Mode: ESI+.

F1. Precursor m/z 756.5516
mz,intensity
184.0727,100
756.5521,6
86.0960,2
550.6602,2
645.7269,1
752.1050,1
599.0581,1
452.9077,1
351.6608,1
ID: Level 3: PC 34:3 | C42H78NO8P | [M+H]+.
Peak formulas, by exact mass: m/z 184.0727 C5H15NO4P+; m/z 756.5521 C42H79NO8P+ (precursor)

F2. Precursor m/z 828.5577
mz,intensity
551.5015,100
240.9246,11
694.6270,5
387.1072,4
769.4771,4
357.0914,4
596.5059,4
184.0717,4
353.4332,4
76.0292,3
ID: Level 3: PI 32:0 | C41H79O13P | [M+NH4]+. Sum composition; the individual chains are not resolved.
Peak formulas, by exact mass: m/z 240.9246 C3NO10P+•; m/z 551.5015 C35H67O4+

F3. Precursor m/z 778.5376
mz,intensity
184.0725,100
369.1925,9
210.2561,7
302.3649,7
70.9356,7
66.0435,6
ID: Lipid: PC 36:6 (C44H76NO8P, [M+H]+).
Peak formulas, by exact mass: m/z 184.0725 C5H15NO4P+

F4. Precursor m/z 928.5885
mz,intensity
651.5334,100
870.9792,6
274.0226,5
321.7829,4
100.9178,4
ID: [M+NH4]+ of PI 40:6, C49H83O13P (rule-based lipid annotation). Sum composition; the individual chains are not resolved.
Peak formulas, by exact mass: m/z 651.5334 C43H71O4+

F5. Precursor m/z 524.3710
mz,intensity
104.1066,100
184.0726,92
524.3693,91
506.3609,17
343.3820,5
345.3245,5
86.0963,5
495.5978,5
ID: Fragments are those of a lysophosphatidylcholine. Mass fits LPC 18:0, C26H54NO7P, as [M+H]+.
Peak formulas, by exact mass: m/z 86.0963 C5H12N+; m/z 104.1066 C5H14NO+; m/z 184.0726 C5H15NO4P+; m/z 506.3609 C26H53NO6P+ (H2O lost); m/z 524.3693 C26H55NO7P+ (precursor)

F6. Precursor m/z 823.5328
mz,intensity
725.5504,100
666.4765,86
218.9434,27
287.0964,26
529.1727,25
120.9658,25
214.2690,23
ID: No confident match or formula.

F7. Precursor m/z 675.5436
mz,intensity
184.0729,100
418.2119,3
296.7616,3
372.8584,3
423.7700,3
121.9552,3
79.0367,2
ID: Level 3: SM 32:1;O2 | C37H75N2O6P | [M+H]+.
Peak formulas, by exact mass: m/z 184.0729 C5H15NO4P+

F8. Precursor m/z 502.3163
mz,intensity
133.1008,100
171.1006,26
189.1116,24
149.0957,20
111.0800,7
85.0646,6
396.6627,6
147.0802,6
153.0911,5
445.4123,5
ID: C29H40O6, [M+NH4]+: CCCc1ccc(C2OC(C(O)CO)C3OC(c4ccc(CCC)cc4)OC(CCC)C3O2)cc1 or an isomer (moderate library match). Class: Benzenoids > Benzene and substituted derivatives.
Peak formulas, by exact mass: m/z 85.0646 C5H9O+; m/z 133.1008 C10H13+; m/z 147.0802 C10H11O+; m/z 149.0957 C10H13O+; m/z 153.0911 C9H13O2+; m/z 171.1006 C9H15O3+; m/z 189.1116 C9H17O4+

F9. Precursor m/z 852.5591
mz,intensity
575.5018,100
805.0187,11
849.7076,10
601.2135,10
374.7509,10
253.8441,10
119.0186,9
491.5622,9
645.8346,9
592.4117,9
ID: Level 3: PI 34:2 | C43H79O13P | [M+NH4]+.
Peak formulas, by exact mass: m/z 575.5018 C37H67O4+

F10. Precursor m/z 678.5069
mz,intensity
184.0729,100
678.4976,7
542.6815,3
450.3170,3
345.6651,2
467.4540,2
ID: Level 3: PC 28:0 | C36H72NO8P | [M+H]+.
Peak formulas, by exact mass: m/z 184.0729 C5H15NO4P+; m/z 678.4976 C36H73NO8P+ (precursor)

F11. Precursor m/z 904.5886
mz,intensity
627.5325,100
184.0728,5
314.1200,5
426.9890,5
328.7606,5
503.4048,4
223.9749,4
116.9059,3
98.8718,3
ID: Level 3: PI 38:4 | C47H83O13P | [M+NH4]+.
Peak formulas, by exact mass: m/z 627.5325 C41H71O4+

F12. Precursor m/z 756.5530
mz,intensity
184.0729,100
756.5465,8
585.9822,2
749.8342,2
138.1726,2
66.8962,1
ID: Level 3: PC 34:3 | C42H78NO8P | [M+H]+.
Peak formulas, by exact mass: m/z 184.0729 C5H15NO4P+; m/z 756.5465 C42H79NO8P+ (precursor)

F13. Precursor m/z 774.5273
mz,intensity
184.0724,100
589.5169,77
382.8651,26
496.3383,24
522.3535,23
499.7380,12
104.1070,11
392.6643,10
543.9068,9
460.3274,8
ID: Level 3: PS 35:2 | C41H76NO10P | [M+H]+.
Peak formulas, by exact mass: m/z 496.3383 C24H51NO7P+; m/z 522.3535 C26H53NO7P+; m/z 589.5169 C38H69O4+ (C3H8NO6P lost)

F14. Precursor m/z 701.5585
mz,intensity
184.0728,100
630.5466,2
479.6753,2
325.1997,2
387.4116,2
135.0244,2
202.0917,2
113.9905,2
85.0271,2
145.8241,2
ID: [M+H]+ of SM 34:2;O2, C39H77N2O6P (rule-based lipid annotation). Only the total of carbons and double bonds is known.
Peak formulas, by exact mass: m/z 184.0728 C5H15NO4P+

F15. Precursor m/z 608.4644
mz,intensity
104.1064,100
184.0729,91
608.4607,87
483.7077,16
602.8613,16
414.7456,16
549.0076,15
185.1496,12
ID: Lipid: LPC 24:0 (C32H66NO7P, [M+H]+).
Peak formulas, by exact mass: m/z 104.1064 C5H14NO+; m/z 184.0729 C5H15NO4P+; m/z 608.4607 C32H67NO7P+ (precursor)

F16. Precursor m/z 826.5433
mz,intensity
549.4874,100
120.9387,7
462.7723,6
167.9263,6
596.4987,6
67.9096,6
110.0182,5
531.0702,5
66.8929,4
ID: PI 32:1, C41H77O13P, [M+NH4]+; phosphatidylinositol by its class-specific fragments.
Peak formulas, by exact mass: m/z 549.4874 C35H65O4+; m/z 596.4987 C32H71NO6P+

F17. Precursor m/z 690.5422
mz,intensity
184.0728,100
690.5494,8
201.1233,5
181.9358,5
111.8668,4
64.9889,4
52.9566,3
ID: [M+H]+ of PC O-30:1, C38H76NO7P (rule-based lipid annotation).
Peak formulas, by exact mass: m/z 184.0728 C5H15NO4P+

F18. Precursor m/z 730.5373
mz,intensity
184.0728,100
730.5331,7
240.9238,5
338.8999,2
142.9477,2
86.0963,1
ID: [M+H]+ of PC 32:2, C40H76NO8P (rule-based lipid annotation). Sum composition; the individual chains are not resolved.
Peak formulas, by exact mass: m/z 184.0728 C5H15NO4P+; m/z 730.5331 C40H77NO8P+ (precursor)

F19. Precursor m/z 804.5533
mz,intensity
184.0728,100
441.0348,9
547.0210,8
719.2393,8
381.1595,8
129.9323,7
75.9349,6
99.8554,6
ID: Lipid: PC 38:7 (C46H78NO8P, [M+H]+).
Peak formulas, by exact mass: m/z 184.0728 C5H15NO4P+; m/z 381.1595 C23H26O3P+

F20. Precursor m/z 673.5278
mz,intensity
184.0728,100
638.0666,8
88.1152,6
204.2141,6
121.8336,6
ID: SM 32:2;O2, C37H73N2O6P, [M+H]+; sphingomyelin by its class-specific fragments.
Peak formulas, by exact mass: m/z 184.0728 C5H15NO4P+

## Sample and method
Sample origin: Homo sapiens
Acquired on: Thermo Q Exactive Orbitrap
Study design: Lipidomics of CWR22res prostate cancer cells comparing empty-vector control with THEM6 overexpression. Part of a study of how THEM6 shapes lipid remodelling, especially ether lipids, in castration-resistant prostate cancer. Each line was run in three biological replicates with three injection sets.
Preparation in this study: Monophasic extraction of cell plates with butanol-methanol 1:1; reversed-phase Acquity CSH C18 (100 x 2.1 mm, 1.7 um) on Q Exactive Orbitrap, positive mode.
Run details: material: prostate cancer cells; strain: CWR22res; genotype: empty vector control; extract: butanol-methanol 1:1
Study: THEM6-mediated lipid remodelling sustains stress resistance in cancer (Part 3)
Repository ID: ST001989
